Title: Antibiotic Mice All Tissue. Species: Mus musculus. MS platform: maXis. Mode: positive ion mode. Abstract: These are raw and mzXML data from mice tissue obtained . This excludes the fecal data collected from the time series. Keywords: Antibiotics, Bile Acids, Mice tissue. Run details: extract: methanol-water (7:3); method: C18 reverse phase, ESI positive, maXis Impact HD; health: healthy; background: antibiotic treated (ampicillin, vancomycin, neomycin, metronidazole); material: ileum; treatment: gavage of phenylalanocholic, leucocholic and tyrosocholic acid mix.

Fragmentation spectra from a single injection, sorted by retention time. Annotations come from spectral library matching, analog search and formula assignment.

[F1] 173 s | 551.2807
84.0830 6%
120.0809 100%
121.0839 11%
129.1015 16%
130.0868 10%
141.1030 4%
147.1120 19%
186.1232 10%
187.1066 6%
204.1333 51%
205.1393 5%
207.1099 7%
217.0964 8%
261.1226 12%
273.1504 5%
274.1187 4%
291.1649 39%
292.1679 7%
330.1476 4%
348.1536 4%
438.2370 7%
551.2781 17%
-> C25H39N6O8+; most likely C25H38N6O8 as [M+H]+. No structure assigned. Likely class: Polypeptides. Estimated probability 0.98.
Fragment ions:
- 551.2781 C25H39N6O8+ (precursor)
- 348.1536 C17H22N3O5+
- 330.1476 C22H20NO2+
- 291.1649 C11H23N4O5+
- 273.1504 C6H21N6O6+
- 261.1226 C14H17N2O3+
- 217.0964 C12H13N2O2+
- 204.1333 C8H18N3O3+
- 187.1066 C8H15N2O3+
- 186.1232 C8H16N3O2+
- 147.1120 C6H15N2O2+
- 130.0868 C6H12NO2+
- 129.1015 C6H13N2O+
- 120.0809 C8H10N+
Possible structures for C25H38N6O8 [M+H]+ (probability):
- CC(=O)NC(C)C(=O)NC(Cc1ccccc1)C(=O)NC(CO)C(=O)NCC(=O)NC(CCCCN)C(=O)O (in silico): 0.23
- something else: 0.77

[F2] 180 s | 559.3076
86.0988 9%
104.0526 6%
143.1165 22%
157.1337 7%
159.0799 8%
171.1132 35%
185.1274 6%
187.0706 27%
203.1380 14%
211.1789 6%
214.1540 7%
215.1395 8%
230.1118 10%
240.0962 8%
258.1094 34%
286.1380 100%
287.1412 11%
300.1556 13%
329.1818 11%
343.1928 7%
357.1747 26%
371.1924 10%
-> C24H43N6O9+; most likely C24H42N6O9 as [M+H]+. No structure assigned. Likely class: Carboxylic acids and derivatives. Estimated probability 0.94.
Fragment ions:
- 371.1924 C16H27N4O6+ (C8H16N2O3 lost)
- 300.1556 C13H22N3O5+
- 286.1380 C12H20N3O5+
- 240.0962 C10H14N3O4+
- 215.1395 C10H19N2O3+
- 214.1540 C10H20N3O2+
- 203.1380 C9H19N2O3+
- 187.0706 C7H11N2O4+
- 185.1274 C9H17N2O2+
- 171.1132 C8H15N2O2+
- 159.0799 C11H11O+
- 157.1337 C8H17N2O+

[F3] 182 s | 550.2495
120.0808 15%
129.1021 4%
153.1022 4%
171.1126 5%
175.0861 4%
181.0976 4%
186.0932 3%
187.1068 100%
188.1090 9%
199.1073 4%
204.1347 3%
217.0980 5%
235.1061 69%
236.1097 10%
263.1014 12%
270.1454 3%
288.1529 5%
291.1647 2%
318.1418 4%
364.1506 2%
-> C25H36N5O9+; most likely C25H35N5O9 as [M+H]+. No structure assigned. Likely class: Polypeptides. Estimated probability 0.97.
Fragment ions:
- 263.1014 C13H15N2O4+
- 235.1061 C12H15N2O3+
- 217.0980 C12H13N2O2+
- 187.1068 C8H15N2O3+
- 181.0976 C9H13N2O2+
- 175.0861 C10H11N2O+
- 171.1126 C8H15N2O2+
- 120.0808 C8H10N+
Possible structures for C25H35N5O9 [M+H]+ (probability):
- CC(NC(=O)C1CCCN1C(=O)C(NC(=O)C(Cc1ccccc1)NC(=O)C(N)CC(=O)O)C(C)O)C(=O)O (in silico): 0.21
- something else: 0.79

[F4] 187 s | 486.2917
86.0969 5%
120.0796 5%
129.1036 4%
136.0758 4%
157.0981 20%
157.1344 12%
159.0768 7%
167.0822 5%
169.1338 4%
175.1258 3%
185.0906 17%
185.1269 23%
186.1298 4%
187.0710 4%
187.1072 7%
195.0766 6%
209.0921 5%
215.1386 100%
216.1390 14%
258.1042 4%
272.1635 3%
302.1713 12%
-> C22H40N5O7+; most likely C22H39N5O7 as [M+H]+. No structure assigned. Likely class: Polypeptides. Estimated probability 0.95.
Fragment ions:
- 302.1713 C13H24N3O5+ (C9H16N2O2 lost)
- 215.1386 C10H19N2O3+
- 209.0921 C10H13N2O3+
- 195.0766 C9H11N2O3+
- 187.1072 C8H15N2O3+
- 169.1338 C9H17N2O+
- 167.0822 C8H11N2O2+
- 159.0768 C6H11N2O3+
- 157.1344 C8H17N2O+
- 136.0758 C8H10NO+
- 120.0796 C8H10N+
- 86.0969 C5H12N+
Possible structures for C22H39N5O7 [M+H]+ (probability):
- CC(C)CC(N)C(=O)NC(C)C(=O)NC(CO)C(=O)N1CCCC1C(=O)NC(C(=O)O)C(C)C (in silico): 0.09
- CC(C)CC(NC(=O)C(C)N)C(=O)NC(CO)C(=O)N1CCCC1C(=O)NC(C(=O)O)C(C)C (in silico): 0.03
- something else: 0.88

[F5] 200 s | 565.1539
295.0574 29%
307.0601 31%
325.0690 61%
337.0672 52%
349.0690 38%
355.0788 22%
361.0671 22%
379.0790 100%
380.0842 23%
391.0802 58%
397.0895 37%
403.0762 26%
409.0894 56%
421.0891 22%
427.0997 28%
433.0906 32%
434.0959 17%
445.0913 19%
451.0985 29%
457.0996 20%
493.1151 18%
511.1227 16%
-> Level 2: Isoschaftoside | C26H28O14 | [M+H]+ | O=c1cc(-c2ccc(O)cc2)oc2c(C3OC(CO)C(O)C(O)C3O)c(O)c(C3OCC(O)C(O)C3O)c(O)c12. Class: Flavonoids.
Fragment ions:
- 511.1227 C26H23O11+ (3 H2O lost)
- 493.1151 C26H21O10+ (H8O4 lost)
- 457.0996 C19H21O13+ (C7H8O lost)
- 451.0985 C24H19O9+ (C2H10O5 lost)
- 445.0913 C25H17O8+ (CH12O6 lost)
- 434.0959 C24H18O8+•
- 433.0906 C24H17O8+ (C2H12O6 lost)
- 427.0997 C22H19O9+ (C4H10O5 lost)
- 421.0891 C23H17O8+ (C3H12O6 lost)
- 397.0895 C21H17O8+ (C5H12O6 lost)
- 355.0788 C19H15O7+
- 325.0690 C18H13O6+
- 307.0601 C18H11O5+
- 295.0574 C17H11O5+

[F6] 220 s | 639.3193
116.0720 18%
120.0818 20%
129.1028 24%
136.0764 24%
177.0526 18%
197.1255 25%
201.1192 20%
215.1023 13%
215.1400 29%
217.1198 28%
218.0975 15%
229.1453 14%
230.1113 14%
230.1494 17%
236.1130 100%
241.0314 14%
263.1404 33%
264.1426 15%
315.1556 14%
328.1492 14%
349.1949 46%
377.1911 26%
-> C35H40FN8O3+ fits the precursor and fragments; [M+H]+ of C35H39FN8O3. Structure not assigned.
Fragment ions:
- 230.1494 C10H20N3O3+
- 129.1028 C6H13N2O+
- 120.0818 C5H11FNO+

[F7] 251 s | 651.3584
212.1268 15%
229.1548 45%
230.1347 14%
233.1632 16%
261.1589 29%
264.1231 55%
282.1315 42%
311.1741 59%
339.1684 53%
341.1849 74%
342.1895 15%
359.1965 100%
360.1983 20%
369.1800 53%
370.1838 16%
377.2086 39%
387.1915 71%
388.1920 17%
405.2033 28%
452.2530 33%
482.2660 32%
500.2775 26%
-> C32H51N4O10+; most likely C32H50N4O10 as [M+H]+. No structure assigned. Likely class: Carboxylic acids and derivatives. Estimated probability 0.94.
Fragment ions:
- 405.2033 C21H29N2O6+
- 387.1915 C21H27N2O5+
- 377.2086 C20H29N2O5+
- 369.1800 C21H25N2O4+
- 359.1965 C20H27N2O4+
- 341.1849 C20H25N2O3+
- 339.1684 C20H23N2O3+
- 311.1741 C19H23N2O2+
- 264.1231 C14H18NO4+
- 261.1589 C15H21N2O2+
- 233.1632 C14H21N2O+
- 229.1548 C11H21N2O3+
- 212.1268 C11H18NO3+
Possible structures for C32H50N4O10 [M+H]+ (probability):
- CC(C)CC(NC(=O)C(Cc1ccccc1)NCC(=O)C(O)C(O)C(O)CO)C(=O)NC(CC(C)C)C(=O)N1CCCC1C(=O)O (in silico): 0.18
- something else: 0.82

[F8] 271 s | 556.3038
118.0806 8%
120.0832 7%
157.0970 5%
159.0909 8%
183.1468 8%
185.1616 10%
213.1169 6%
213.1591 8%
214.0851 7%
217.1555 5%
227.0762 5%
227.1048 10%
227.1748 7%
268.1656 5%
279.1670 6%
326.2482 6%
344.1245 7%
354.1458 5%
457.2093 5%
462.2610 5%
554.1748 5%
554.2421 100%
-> No confident match or formula.
